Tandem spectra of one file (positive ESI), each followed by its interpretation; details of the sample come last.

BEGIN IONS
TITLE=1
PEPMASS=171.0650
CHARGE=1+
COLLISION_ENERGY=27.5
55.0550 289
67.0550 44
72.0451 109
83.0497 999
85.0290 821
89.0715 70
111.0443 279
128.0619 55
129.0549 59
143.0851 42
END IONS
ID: The ion is C8H11O4+. Estimated probability 1.00.
Fragment ions: 129.0549 = C6H9O3+ loss of C2H2O; 111.0443 = C6H7O2+ loss of C2H4O2; 85.0290 = C4H5O2+ loss of C4H6O2; 83.0497 = C5H7O+ loss of C3H4O3; 67.0550 = C5H7+ loss of C3H4O4; 55.0550 = C4H7+ loss of C4H4O4

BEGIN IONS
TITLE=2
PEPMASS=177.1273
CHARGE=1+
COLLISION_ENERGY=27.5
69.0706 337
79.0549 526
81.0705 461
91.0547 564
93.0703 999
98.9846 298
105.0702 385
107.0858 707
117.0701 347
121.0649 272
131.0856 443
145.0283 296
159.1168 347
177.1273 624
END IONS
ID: The ion is C12H17O+. Estimated probability 1.00.
Fragment ions: 177.1273 = precursor; 159.1168 = C12H15+ loss of H2O; 131.0856 = C10H11+ loss of C2H6O; 121.0649 = C8H9O+ loss of C4H8; 117.0701 = C9H9+ loss of C3H8O; 107.0858 = C8H11+ loss of C4H6O; 105.0702 = C8H9+ loss of C4H8O; 93.0703 = C7H9+ loss of C5H8O; 91.0547 = C7H7+ loss of C5H10O; 81.0705 = C6H9+ loss of C6H8O; 79.0549 = C6H7+ loss of C6H10O; 69.0706 = C5H9+ loss of C7H8O

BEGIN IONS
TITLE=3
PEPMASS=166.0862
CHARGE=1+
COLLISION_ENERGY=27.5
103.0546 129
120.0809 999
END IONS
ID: Level 2: Phenylalanine | C9H11NO2 | [M+H]+ | NC(Cc1ccccc1)C(=O)O. Compound class: Organic acids and derivatives > Carboxylic acids and derivatives.
Fragment ions: 120.0809 = C8H10N+ loss of CH2O2; 103.0546 = C8H7+ loss of CH5NO2

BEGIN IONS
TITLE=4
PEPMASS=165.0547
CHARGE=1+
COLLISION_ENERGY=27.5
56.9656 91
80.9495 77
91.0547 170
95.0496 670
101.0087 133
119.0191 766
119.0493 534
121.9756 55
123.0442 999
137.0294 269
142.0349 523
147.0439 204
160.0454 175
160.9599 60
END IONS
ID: The ion is C9H9O3+. Estimated probability 1.00.
Fragment ions: 147.0439 = C9H7O2+ loss of H2O; 123.0442 = C7H7O2+ loss of C2H2O; 119.0493 = C8H7O+ loss of CH2O2; 95.0496 = C6H7O+ loss of C3H2O2; 91.0547 = C7H7+ loss of C2H2O3

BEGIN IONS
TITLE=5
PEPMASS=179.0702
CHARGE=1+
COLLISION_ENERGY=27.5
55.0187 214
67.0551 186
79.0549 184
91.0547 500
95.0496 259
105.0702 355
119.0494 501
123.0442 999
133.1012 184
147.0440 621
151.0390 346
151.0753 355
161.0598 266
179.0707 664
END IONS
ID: C10H11O3+; most likely C10H10O3 as [M+H]+. No structure assigned. Estimated probability 0.84.
Fragment ions: 179.0707 = precursor; 161.0598 = C10H9O2+ loss of H2O; 151.0753 = C9H11O2+ loss of CO; 151.0390 = C8H7O3+ loss of C2H4; 147.0440 = C9H7O2+ loss of CH4O; 123.0442 = C7H7O2+ loss of C3H4O; 119.0494 = C8H7O+ loss of C2H4O2; 105.0702 = C8H9+ loss of C2H2O3; 95.0496 = C6H7O+ loss of C4H4O2; 91.0547 = C7H7+ loss of C3H4O3; 79.0549 = C6H7+ loss of C4H4O3; 67.0551 = C5H7+ loss of C5H4O3; 55.0187 = C3H3O+ loss of C7H8O2

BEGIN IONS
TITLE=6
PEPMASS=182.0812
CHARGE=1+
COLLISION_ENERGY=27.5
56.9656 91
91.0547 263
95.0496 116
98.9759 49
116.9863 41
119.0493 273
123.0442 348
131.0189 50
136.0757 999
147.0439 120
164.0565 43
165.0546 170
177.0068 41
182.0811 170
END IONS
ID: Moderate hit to Tyrosine, C(c1ccc(O)cc1)C(N)C(=O)O; C9H11NO3 as [M+H]+. The formula is firmer than the structure. Belongs to Organic acids and derivatives / Carboxylic acids and derivatives. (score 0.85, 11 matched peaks).
Fragment ions: 182.0811 = precursor; 165.0546 = C9H9O3+ loss of NH3; 147.0439 = C9H7O2+ loss of H2O + NH3; 136.0757 = C8H10NO+ loss of CH2O2; 123.0442 = C7H7O2+ loss of C2H5NO; 119.0493 = C8H7O+ loss of CH5NO2; 95.0496 = C6H7O+ loss of C3H5NO2; 91.0547 = C7H7+ loss of C2H5NO3

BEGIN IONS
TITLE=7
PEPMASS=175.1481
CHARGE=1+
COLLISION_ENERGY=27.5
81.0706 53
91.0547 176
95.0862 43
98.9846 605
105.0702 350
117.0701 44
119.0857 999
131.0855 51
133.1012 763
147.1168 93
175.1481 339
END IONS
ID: The ion is C13H19+. Estimated probability 0.98.
Fragment ions: 175.1481 = precursor; 147.1168 = C11H15+ loss of C2H4; 133.1012 = C10H13+ loss of C3H6; 131.0855 = C10H11+ loss of C3H8; 119.0857 = C9H11+ loss of C4H8; 117.0701 = C9H9+ loss of C4H10; 105.0702 = C8H9+ loss of C5H10; 95.0862 = C7H11+ loss of C6H8; 91.0547 = C7H7+ loss of C6H12; 81.0706 = C6H9+ loss of C7H10
Possible structures for C13H20O [M+H-H2O]+ (probability): Ionone, CC(=O)C=CC1C(C)=CCCC1(C)C 10%; 2,4,7-Tridecatrienal, CCCCCC=CCC=CC=CC=O 6%; CCC=CC=CC=CC=CC(O)CC (in silico) 4%; 6-prop-1-en-2-yl-2,3,4,4a,5,6,7,8-octahydronaphthalen-2-ol, C=C(C)C1CCC2=CC(O)CCC2C1 4%; C=CC=CCC(O)C=CC=CCCC (in silico) 3%; none of these 73%

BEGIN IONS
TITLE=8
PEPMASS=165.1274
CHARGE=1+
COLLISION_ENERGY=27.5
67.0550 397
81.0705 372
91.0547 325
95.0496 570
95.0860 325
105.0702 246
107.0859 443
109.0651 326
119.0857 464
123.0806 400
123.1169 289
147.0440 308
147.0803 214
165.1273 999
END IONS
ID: The ion is C11H17O+. Estimated probability 1.00.
Fragment ions: 165.1273 = precursor; 123.1169 = C9H15+ loss of C2H2O; 123.0806 = C8H11O+ loss of C3H6; 119.0857 = C9H11+ loss of C2H6O; 109.0651 = C7H9O+ loss of C4H8; 107.0859 = C8H11+ loss of C3H6O; 105.0702 = C8H9+ loss of C3H8O; 95.0860 = C7H11+ loss of C4H6O; 95.0496 = C6H7O+ loss of C5H10; 91.0547 = C7H7+ loss of C4H10O; 81.0705 = C6H9+ loss of C5H8O; 67.0550 = C5H7+ loss of C6H10O

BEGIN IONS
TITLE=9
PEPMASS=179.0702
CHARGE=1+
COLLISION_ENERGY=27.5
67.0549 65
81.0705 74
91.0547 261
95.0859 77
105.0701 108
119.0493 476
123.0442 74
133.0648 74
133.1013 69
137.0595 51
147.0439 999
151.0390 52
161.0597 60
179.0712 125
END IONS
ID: The ion is C10H11O3+. Estimated probability 1.00.
Fragment ions: 179.0712 = precursor; 161.0597 = C10H9O2+ loss of H2O; 151.0390 = C8H7O3+ loss of C2H4; 147.0439 = C9H7O2+ loss of CH4O; 137.0595 = C8H9O2+ loss of C2H2O; 133.0648 = C9H9O+ loss of CH2O2; 123.0442 = C7H7O2+ loss of C3H4O; 119.0493 = C8H7O+ loss of C2H4O2; 105.0701 = C8H9+ loss of C2H2O3; 95.0859 = C7H11+ loss of C3O3; 91.0547 = C7H7+ loss of C3H4O3; 81.0705 = C6H9+ loss of C4H2O3; 67.0549 = C5H7+ loss of C5H4O3

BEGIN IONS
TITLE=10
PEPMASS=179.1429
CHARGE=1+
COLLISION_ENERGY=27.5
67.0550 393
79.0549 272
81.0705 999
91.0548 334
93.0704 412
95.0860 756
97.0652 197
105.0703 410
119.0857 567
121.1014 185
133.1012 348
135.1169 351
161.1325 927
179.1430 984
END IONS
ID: The ion is C12H19O+. Estimated probability 1.00.
Fragment ions: 179.1430 = precursor; 161.1325 = C12H17+ loss of H2O; 135.1169 = C10H15+ loss of C2H4O; 133.1012 = C10H13+ loss of C2H6O; 121.1014 = C9H13+ loss of C3H6O; 119.0857 = C9H11+ loss of C3H8O; 105.0703 = C8H9+ loss of C4H10O; 97.0652 = C6H9O+ loss of C6H10; 95.0860 = C7H11+ loss of C5H8O; 93.0704 = C7H9+ loss of C5H10O; 91.0548 = C7H7+ loss of C5H12O; 81.0705 = C6H9+ loss of C6H10O; 79.0549 = C6H7+ loss of C6H12O; 67.0550 = C5H7+ loss of C7H12O
Possible structures for C12H18O [M+H]+ (probability): 2-(cyclohexen-1-yl)cyclohexan-1-one, O=C1CCCCC1C1=CCCCC1 11%; none of these 89%

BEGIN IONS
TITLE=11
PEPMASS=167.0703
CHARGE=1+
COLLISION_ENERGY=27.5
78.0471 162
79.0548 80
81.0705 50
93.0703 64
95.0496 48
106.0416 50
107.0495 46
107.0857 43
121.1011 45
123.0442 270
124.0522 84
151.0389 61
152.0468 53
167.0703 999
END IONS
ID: The ion is C9H11O3+. Estimated probability 1.00.
Fragment ions: 167.0703 = precursor; 152.0468 = C8H8O3+•; 151.0389 = C8H7O3+ loss of CH4; 124.0522 = C7H8O2+•; 123.0442 = C7H7O2+ loss of C2H4O; 107.0495 = C7H7O+ loss of C2H4O2; 106.0416 = C7H6O+•; 95.0496 = C6H7O+ loss of C3H4O2; 93.0703 = C7H9+ loss of C2H2O3; 81.0705 = C6H9+ loss of C3H2O3; 79.0548 = C6H7+ loss of C3H4O3; 78.0471 = C6H6+•
Possible structures for C9H12O4 [M+H-H2O]+ (probability): COc1cc(CO)cc(OC)c1O 29%; none of these 71%

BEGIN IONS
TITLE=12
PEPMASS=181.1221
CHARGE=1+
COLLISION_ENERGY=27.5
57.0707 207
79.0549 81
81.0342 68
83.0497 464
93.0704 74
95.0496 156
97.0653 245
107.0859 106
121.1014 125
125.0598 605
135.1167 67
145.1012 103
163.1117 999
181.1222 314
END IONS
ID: C11H17O2+; most likely C11H16O2 as [M+H]+. No structure assigned. Estimated probability 0.96.
Fragment ions: 181.1222 = precursor; 163.1117 = C11H15O+ loss of H2O; 145.1012 = C11H13+ loss of 2 H2O; 135.1167 = C10H15+ loss of CH2O2; 125.0598 = C7H9O2+ loss of C4H8; 121.1014 = C9H13+ loss of C2H4O2; 107.0859 = C8H11+ loss of C3H6O2; 97.0653 = C6H9O+ loss of C5H8O; 95.0496 = C6H7O+ loss of C5H10O; 93.0704 = C7H9+ loss of C4H8O2; 83.0497 = C5H7O+ loss of C6H10O; 81.0342 = C5H5O+ loss of C6H12O; 79.0549 = C6H7+ loss of C5H10O2; 57.0707 = C4H9+ loss of C7H8O2

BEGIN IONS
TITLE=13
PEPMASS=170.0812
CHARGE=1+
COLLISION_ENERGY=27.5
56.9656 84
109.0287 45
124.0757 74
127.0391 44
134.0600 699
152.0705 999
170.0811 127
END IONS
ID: [M+H]+ of pyridoxine (C8H11NO3); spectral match. Oc1c(C)ncc(CO)c1CO. Compound class: Pyridines and derivatives. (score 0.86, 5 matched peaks).
Fragment ions: 170.0811 = precursor; 152.0705 = C8H10NO2+ loss of H2O; 134.0600 = C8H8NO+ loss of 2 H2O; 124.0757 = C7H10NO+ loss of CH2O2

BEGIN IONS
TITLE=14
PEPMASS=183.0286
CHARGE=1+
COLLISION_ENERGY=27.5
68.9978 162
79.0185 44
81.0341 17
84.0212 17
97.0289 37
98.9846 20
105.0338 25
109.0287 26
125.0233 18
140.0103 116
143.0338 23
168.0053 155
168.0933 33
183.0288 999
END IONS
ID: The ion is C8H7O5+. Estimated probability 0.98.
Fragment ions: 183.0288 = precursor; 168.0053 = C7H4O5+•; 140.0103 = C6H4O4+•; 125.0233 = C6H5O3+ loss of C2H2O2; 109.0287 = C6H5O2+ loss of C2H2O3; 105.0338 = C7H5O+ loss of CH2O4; 97.0289 = C5H5O2+ loss of C3H2O3; 81.0341 = C5H5O+ loss of C3H2O4; 79.0185 = C5H3O+ loss of C3H4O4; 68.9978 = C3HO2+ loss of C5H6O3
Possible structures (probability): COc1cc(O)c(O)c(O)c1C(=O)O as [M+H-H2O]+ (in silico) 14%; COc1c(O)c2cc(C=O)c1OO2 as [M+H]+ 7%; 3,4,5-trihydroxy-2-methoxybenzoic acid, COc1c(C(=O)O)cc(O)c(O)c1O as [M+H-H2O]+ (in silico) 3%; none of these 76%

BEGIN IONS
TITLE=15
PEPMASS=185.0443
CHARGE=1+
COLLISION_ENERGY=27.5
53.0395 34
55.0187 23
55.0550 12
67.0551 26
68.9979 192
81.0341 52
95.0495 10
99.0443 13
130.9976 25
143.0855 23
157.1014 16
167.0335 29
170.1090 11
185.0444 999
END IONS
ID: C8H9O5+; most likely C8H8O5 as [M+H]+. No structure assigned. Estimated probability 0.99.
Fragment ions: 185.0444 = precursor; 167.0335 = C8H7O4+ loss of H2O; 130.9976 = C4H3O5+ loss of C4H6; 99.0443 = C5H7O2+ loss of C3H2O3; 95.0495 = C6H7O+ loss of C2H2O4; 81.0341 = C5H5O+ loss of C3H4O4; 68.9979 = C3HO2+ loss of C5H8O3; 67.0551 = C5H7+ loss of C3H2O5; 55.0550 = C4H7+ loss of C4H2O5; 55.0187 = C3H3O+ loss of C5H6O4; 53.0395 = C4H5+ loss of C4H4O5
Possible structures for C8H8O5 [M+H]+ (probability): Cc1oc(=O)c(C(=O)O)c(O)c1C (in silico) 10%; CCc1cc(O)c(C(=O)O)c(=O)o1 (in silico) 9%; 6-ethyl-3-hydroxy-4-oxopyran-2-carboxylic acid, CCc1cc(=O)c(O)c(C(=O)O)o1 3%; none of these 78%

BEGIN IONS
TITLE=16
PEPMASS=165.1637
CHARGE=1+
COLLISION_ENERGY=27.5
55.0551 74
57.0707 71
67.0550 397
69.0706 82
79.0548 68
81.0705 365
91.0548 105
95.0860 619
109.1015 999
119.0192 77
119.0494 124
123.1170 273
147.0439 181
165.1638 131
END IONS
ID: The ion is C12H21+. Estimated probability 1.00.
Fragment ions: 165.1638 = precursor; 123.1170 = C9H15+ loss of C3H6; 109.1015 = C8H13+ loss of C4H8; 95.0860 = C7H11+ loss of C5H10; 81.0705 = C6H9+ loss of C6H12; 79.0548 = C6H7+ loss of C6H14; 69.0706 = C5H9+ loss of C7H12; 67.0550 = C5H7+ loss of C7H14; 57.0707 = C4H9+ loss of C8H12; 55.0551 = C4H7+ loss of C8H14

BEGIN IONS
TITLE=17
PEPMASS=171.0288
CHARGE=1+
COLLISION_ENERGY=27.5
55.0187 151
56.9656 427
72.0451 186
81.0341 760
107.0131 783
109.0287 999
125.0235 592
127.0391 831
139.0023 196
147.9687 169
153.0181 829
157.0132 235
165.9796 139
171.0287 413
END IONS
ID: [M+H]+ of C7H6O5: Gallic acid, O=C(O)c1cc(O)c(O)c(O)c1. Likely class: Benzene and substituted derivatives. Estimated probability 0.95.
Fragment ions: 171.0287 = precursor; 157.0132 = C6H5O5+ loss of CH2; 153.0181 = C7H5O4+ loss of H2O; 127.0391 = C6H7O3+ loss of CO2; 125.0235 = C6H5O3+ loss of CH2O2; 109.0287 = C6H5O2+ loss of CH2O3; 81.0341 = C5H5O+ loss of C2H2O4; 55.0187 = C3H3O+ loss of C4H4O4
Possible structures for C7H6O5 [M+H]+ (probability): Gallic acid, O=C(O)c1cc(O)c(O)c(O)c1 95%; none of these 5%

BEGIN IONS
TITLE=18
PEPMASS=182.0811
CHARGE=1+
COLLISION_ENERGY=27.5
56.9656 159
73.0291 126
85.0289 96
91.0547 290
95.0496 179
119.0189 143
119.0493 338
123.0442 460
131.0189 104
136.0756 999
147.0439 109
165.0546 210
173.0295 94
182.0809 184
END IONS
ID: C9H12NO3+; most likely C9H11NO3 as [M+H]+. No structure assigned. Estimated probability 0.79.
Fragment ions: 182.0809 = precursor; 165.0546 = C9H9O3+ loss of NH3; 147.0439 = C9H7O2+ loss of H2O + NH3; 136.0756 = C8H10NO+ loss of CH2O2; 123.0442 = C7H7O2+ loss of C2H5NO; 119.0493 = C8H7O+ loss of CH5NO2; 95.0496 = C6H7O+ loss of C3H5NO2; 91.0547 = C7H7+ loss of C2H5NO3; 85.0289 = C4H5O2+ loss of C5H7NO; 73.0291 = C3H5O2+ loss of C6H7NO
Possible structures for C9H11NO3 [M+H]+ (probability): Tyrosine, NC(Cc1ccc(O)cc1)C(=O)O 26%; o-Tyrosine, NC(Cc1ccccc1O)C(=O)O 6%; 3-Hydroxyphenylalanine, NC(Cc1cccc(O)c1)C(=O)O 4%; none of these 64%

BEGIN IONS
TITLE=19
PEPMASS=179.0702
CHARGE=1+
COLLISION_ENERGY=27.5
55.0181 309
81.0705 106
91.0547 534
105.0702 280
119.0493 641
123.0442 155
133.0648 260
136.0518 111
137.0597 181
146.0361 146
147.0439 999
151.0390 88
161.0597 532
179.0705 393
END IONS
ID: Level 3: C10H10O3 | [M+H]+ | Coniferyl aldehyde or isomer | COc1cc(C=CC=O)ccc1O. Belongs to Benzenoids > Phenols.
Fragment ions: 179.0705 = precursor; 161.0597 = C10H9O2+ loss of H2O; 147.0439 = C9H7O2+ loss of CH4O; 146.0361 = C9H6O2+•; 137.0597 = C8H9O2+ loss of C2H2O; 136.0518 = C8H8O2+•; 133.0648 = C9H9O+ loss of CH2O2; 123.0442 = C7H7O2+ loss of C3H4O; 119.0493 = C8H7O+ loss of C2H4O2; 105.0702 = C8H9+ loss of C2H2O3; 91.0547 = C7H7+ loss of C3H4O3

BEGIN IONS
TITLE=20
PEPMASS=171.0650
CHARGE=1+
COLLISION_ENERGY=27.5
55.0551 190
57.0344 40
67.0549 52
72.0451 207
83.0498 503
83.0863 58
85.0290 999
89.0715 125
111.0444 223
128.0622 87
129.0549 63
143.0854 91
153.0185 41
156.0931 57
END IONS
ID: The ion is C8H11O4+. Estimated probability 1.00.
Fragment ions: 129.0549 = C6H9O3+ loss of C2H2O; 111.0444 = C6H7O2+ loss of C2H4O2; 85.0290 = C4H5O2+ loss of C4H6O2; 83.0863 = C6H11+ loss of C2O4; 83.0498 = C5H7O+ loss of C3H4O3; 67.0549 = C5H7+ loss of C3H4O4; 57.0344 = C3H5O+ loss of C5H6O3; 55.0551 = C4H7+ loss of C4H4O4

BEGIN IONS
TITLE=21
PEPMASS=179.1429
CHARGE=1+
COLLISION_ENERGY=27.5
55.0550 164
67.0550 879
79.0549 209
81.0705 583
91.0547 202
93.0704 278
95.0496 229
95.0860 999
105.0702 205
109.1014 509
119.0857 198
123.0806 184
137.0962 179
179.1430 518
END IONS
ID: The ion is C12H19O+. Estimated probability 1.00.
Fragment ions: 179.1430 = precursor; 137.0962 = C9H13O+ loss of C3H6; 123.0806 = C8H11O+ loss of C4H8; 119.0857 = C9H11+ loss of C3H8O; 109.1014 = C8H13+ loss of C4H6O; 105.0702 = C8H9+ loss of C4H10O; 95.0860 = C7H11+ loss of C5H8O; 95.0496 = C6H7O+ loss of C6H12; 93.0704 = C7H9+ loss of C5H10O; 91.0547 = C7H7+ loss of C5H12O; 81.0705 = C6H9+ loss of C6H10O; 79.0549 = C6H7+ loss of C6H12O; 67.0550 = C5H7+ loss of C7H12O; 55.0550 = C4H7+ loss of C8H12O

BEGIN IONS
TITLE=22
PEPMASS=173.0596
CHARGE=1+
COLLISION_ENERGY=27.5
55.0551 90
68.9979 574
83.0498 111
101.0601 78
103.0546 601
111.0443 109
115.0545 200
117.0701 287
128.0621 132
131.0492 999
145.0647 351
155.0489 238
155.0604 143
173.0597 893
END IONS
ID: The ion is C11H9O2+. Estimated probability 1.00.
Fragment ions: 173.0597 = precursor; 155.0489 = C11H7O+ loss of H2O; 145.0647 = C10H9O+ loss of CO; 131.0492 = C9H7O+ loss of C2H2O; 128.0621 = C10H8+•; 117.0701 = C9H9+ loss of C2O2; 115.0545 = C9H7+ loss of C2H2O2; 103.0546 = C8H7+ loss of C3H2O2; 68.9979 = C3HO2+ loss of C8H8
Possible structures (probability): O=C=CC(=O)C=Cc1ccccc1 as [M+H]+ (in silico) 9%; 3-hydroxy-5-phenylpenta-2,4-dienoic acid, O=C(O)C=C(O)C=Cc1ccccc1 as [M+H-H2O]+ 5%; none of these 86%

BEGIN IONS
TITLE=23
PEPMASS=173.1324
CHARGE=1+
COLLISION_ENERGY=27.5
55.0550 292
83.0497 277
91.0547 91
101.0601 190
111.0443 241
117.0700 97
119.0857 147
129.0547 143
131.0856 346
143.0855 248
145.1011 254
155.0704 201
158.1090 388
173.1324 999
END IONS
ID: The ion is C13H17+. Estimated probability 1.00.
Fragment ions: 173.1324 = precursor; 158.1090 = C12H14+•; 145.1011 = C11H13+ loss of C2H4; 143.0855 = C11H11+ loss of C2H6; 131.0856 = C10H11+ loss of C3H6; 119.0857 = C9H11+ loss of C4H6; 117.0700 = C9H9+ loss of C4H8; 91.0547 = C7H7+ loss of C6H10; 55.0550 = C4H7+ loss of C9H10
Possible structures (probability): 1,1,6-Trimethyl-1,2-dihydronaphthalene, Cc1ccc2c(c1)C=CCC2(C)C as [M+H]+ 19%; 4,6,7-trimethyl-1,2,3,4-tetrahydronaphthalen-1-ol, Cc1cc2c(cc1C)C(O)CCC2C as [M+H-H2O]+ 9%; 2,2,4,7-tetramethyl-1,3-dihydroinden-1-ol, Cc1ccc(C)c2c1CC(C)(C)C2O as [M+H-H2O]+ 5%; none of these 67%

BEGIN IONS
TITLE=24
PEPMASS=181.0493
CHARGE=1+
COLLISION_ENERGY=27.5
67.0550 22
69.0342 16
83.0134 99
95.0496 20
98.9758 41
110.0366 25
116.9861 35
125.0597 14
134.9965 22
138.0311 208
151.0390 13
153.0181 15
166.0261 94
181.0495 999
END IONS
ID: The ion is C9H9O4+. Estimated probability 1.00.
Fragment ions: 181.0495 = precursor; 166.0261 = C8H6O4+•; 153.0181 = C7H5O4+ loss of C2H4; 151.0390 = C8H7O3+ loss of CH2O; 138.0311 = C7H6O3+•; 125.0597 = C7H9O2+ loss of C2O2; 110.0366 = C6H6O2+•; 95.0496 = C6H7O+ loss of C3H2O3; 83.0134 = C4H3O2+ loss of C5H6O2; 69.0342 = C4H5O+ loss of C5H4O3; 67.0550 = C5H7+ loss of C4H2O4

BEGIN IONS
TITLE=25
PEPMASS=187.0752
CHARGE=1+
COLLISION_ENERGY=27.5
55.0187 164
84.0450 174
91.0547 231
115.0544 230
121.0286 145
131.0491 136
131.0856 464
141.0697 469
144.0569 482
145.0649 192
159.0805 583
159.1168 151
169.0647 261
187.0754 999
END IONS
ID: The ion is C12H11O2+. Estimated probability 1.00.
Fragment ions: 187.0754 = precursor; 169.0647 = C12H9O+ loss of H2O; 159.0805 = C11H11O+ loss of CO; 145.0649 = C10H9O+ loss of C2H2O; 144.0569 = C10H8O+•; 141.0697 = C11H9+ loss of CH2O2; 131.0856 = C10H11+ loss of C2O2; 131.0491 = C9H7O+ loss of C3H4O; 121.0286 = C7H5O2+ loss of C5H6; 115.0544 = C9H7+ loss of C3H4O2; 91.0547 = C7H7+ loss of C5H4O2; 55.0187 = C3H3O+ loss of C9H8O

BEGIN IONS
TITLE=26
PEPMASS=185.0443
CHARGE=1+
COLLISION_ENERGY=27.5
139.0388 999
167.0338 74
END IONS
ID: C8H9O5+; most likely C8H8O5 as [M+H]+. No structure assigned. Estimated probability 0.98.
Fragment ions: 167.0338 = C8H7O4+ loss of H2O; 139.0388 = C7H7O3+ loss of CH2O2

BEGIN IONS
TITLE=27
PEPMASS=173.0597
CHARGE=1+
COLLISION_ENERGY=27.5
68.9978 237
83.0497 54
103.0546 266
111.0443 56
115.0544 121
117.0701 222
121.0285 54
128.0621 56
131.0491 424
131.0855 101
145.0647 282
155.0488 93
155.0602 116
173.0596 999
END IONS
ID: The ion is C11H9O2+. Estimated probability 1.00.
Fragment ions: 173.0596 = precursor; 155.0488 = C11H7O+ loss of H2O; 145.0647 = C10H9O+ loss of CO; 131.0491 = C9H7O+ loss of C2H2O; 128.0621 = C10H8+•; 121.0285 = C7H5O2+ loss of C4H4; 117.0701 = C9H9+ loss of C2O2; 115.0544 = C9H7+ loss of C2H2O2; 103.0546 = C8H7+ loss of C3H2O2; 68.9978 = C3HO2+ loss of C8H8

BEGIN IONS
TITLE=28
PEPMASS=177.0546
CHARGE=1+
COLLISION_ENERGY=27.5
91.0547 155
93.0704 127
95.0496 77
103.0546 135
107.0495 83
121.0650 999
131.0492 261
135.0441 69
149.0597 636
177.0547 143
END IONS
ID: The ion is C10H9O3+. Likely class: Benzofurans. Estimated probability 1.00.
Fragment ions: 177.0547 = precursor; 149.0597 = C9H9O2+ loss of CO; 135.0441 = C8H7O2+ loss of C2H2O; 131.0492 = C9H7O+ loss of CH2O2; 121.0650 = C8H9O+ loss of C2O2; 107.0495 = C7H7O+ loss of C3H2O2; 103.0546 = C8H7+ loss of C2H2O3; 95.0496 = C6H7O+ loss of C4H2O2; 93.0704 = C7H9+ loss of C3O3; 91.0547 = C7H7+ loss of C3H2O3

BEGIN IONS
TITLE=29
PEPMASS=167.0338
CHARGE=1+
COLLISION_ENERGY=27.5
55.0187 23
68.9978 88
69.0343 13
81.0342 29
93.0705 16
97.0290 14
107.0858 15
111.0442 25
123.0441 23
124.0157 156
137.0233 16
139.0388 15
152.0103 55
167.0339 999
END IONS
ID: The ion is C8H7O4+. Estimated probability 1.00.
Fragment ions: 167.0339 = precursor; 152.0103 = C7H4O4+•; 139.0388 = C7H7O3+ loss of CO; 137.0233 = C7H5O3+ loss of CH2O; 124.0157 = C6H4O3+•; 123.0441 = C7H7O2+ loss of CO2; 111.0442 = C6H7O2+ loss of C2O2; 97.0290 = C5H5O2+ loss of C3H2O2; 81.0342 = C5H5O+ loss of C3H2O3; 69.0343 = C4H5O+ loss of C4H2O3; 68.9978 = C3HO2+ loss of C5H6O2; 55.0187 = C3H3O+ loss of C5H4O3

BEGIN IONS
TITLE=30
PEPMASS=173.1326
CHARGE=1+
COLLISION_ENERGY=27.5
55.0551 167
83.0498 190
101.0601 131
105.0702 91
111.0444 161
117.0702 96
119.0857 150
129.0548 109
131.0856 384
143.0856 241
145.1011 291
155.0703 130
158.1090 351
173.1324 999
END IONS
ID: The ion is C13H17+. Estimated probability 1.00.
Fragment ions: 173.1324 = precursor; 158.1090 = C12H14+•; 145.1011 = C11H13+ loss of C2H4; 143.0856 = C11H11+ loss of C2H6; 131.0856 = C10H11+ loss of C3H6; 119.0857 = C9H11+ loss of C4H6; 117.0702 = C9H9+ loss of C4H8; 105.0702 = C8H9+ loss of C5H8; 55.0551 = C4H7+ loss of C9H10
Possible structures (probability): 1,1,6-Trimethyl-1,2-dihydronaphthalene, Cc1ccc2c(c1)C=CCC2(C)C as [M+H]+ 19%; 4,6,7-trimethyl-1,2,3,4-tetrahydronaphthalen-1-ol, Cc1cc2c(cc1C)C(O)CCC2C as [M+H-H2O]+ 9%; 2,2,4,7-tetramethyl-1,3-dihydroinden-1-ol, Cc1ccc(C)c2c1CC(C)(C)C2O as [M+H-H2O]+ 5%; none of these 67%

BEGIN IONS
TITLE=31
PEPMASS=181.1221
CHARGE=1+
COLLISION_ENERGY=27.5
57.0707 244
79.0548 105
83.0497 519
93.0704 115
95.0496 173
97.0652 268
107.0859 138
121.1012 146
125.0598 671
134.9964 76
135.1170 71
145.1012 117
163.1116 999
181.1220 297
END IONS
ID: C11H17O2+; most likely C11H16O2 as [M+H]+. No structure assigned. Estimated probability 0.96.
Fragment ions: 181.1220 = precursor; 163.1116 = C11H15O+ loss of H2O; 145.1012 = C11H13+ loss of 2 H2O; 135.1170 = C10H15+ loss of CH2O2; 125.0598 = C7H9O2+ loss of C4H8; 121.1012 = C9H13+ loss of C2H4O2; 107.0859 = C8H11+ loss of C3H6O2; 97.0652 = C6H9O+ loss of C5H8O; 95.0496 = C6H7O+ loss of C5H10O; 93.0704 = C7H9+ loss of C4H8O2; 83.0497 = C5H7O+ loss of C6H10O; 79.0548 = C6H7+ loss of C5H10O2; 57.0707 = C4H9+ loss of C7H8O2

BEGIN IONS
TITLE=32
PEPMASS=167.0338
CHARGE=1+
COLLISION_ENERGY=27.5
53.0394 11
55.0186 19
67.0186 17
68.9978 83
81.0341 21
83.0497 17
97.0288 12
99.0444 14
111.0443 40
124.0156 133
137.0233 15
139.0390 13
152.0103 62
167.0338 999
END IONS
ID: The ion is C8H7O4+. Estimated probability 1.00.
Fragment ions: 167.0338 = precursor; 152.0103 = C7H4O4+•; 139.0390 = C7H7O3+ loss of CO; 137.0233 = C7H5O3+ loss of CH2O; 124.0156 = C6H4O3+•; 111.0443 = C6H7O2+ loss of C2O2; 97.0288 = C5H5O2+ loss of C3H2O2; 83.0497 = C5H7O+ loss of C3O3; 81.0341 = C5H5O+ loss of C3H2O3; 68.9978 = C3HO2+ loss of C5H6O2; 67.0186 = C4H3O+ loss of C4H4O3; 55.0186 = C3H3O+ loss of C5H4O3; 53.0394 = C4H5+ loss of C4H2O4

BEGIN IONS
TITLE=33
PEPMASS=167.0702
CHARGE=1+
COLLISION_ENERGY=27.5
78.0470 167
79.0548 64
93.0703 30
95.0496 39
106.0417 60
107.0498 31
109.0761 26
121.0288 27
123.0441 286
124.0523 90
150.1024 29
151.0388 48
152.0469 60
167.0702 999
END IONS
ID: The ion is C9H11O3+. Estimated probability 1.00.
Fragment ions: 167.0702 = precursor; 152.0469 = C8H8O3+•; 151.0388 = C8H7O3+ loss of CH4; 124.0523 = C7H8O2+•; 123.0441 = C7H7O2+ loss of C2H4O; 121.0288 = C7H5O2+ loss of C2H6O; 107.0498 = C7H7O+ loss of C2H4O2; 106.0417 = C7H6O+•; 95.0496 = C6H7O+ loss of C3H4O2; 93.0703 = C7H9+ loss of C2H2O3; 79.0548 = C6H7+ loss of C3H4O3; 78.0470 = C6H6+•
Possible structures for C9H12O4 [M+H-H2O]+ (probability): COc1cc(CO)cc(OC)c1O 29%; none of these 71%

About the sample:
Study organism: Morella rubra
Instrument: Q Exactive
Title: Reference metabolome of Morella rubra, several tissues, redundant spectra removed
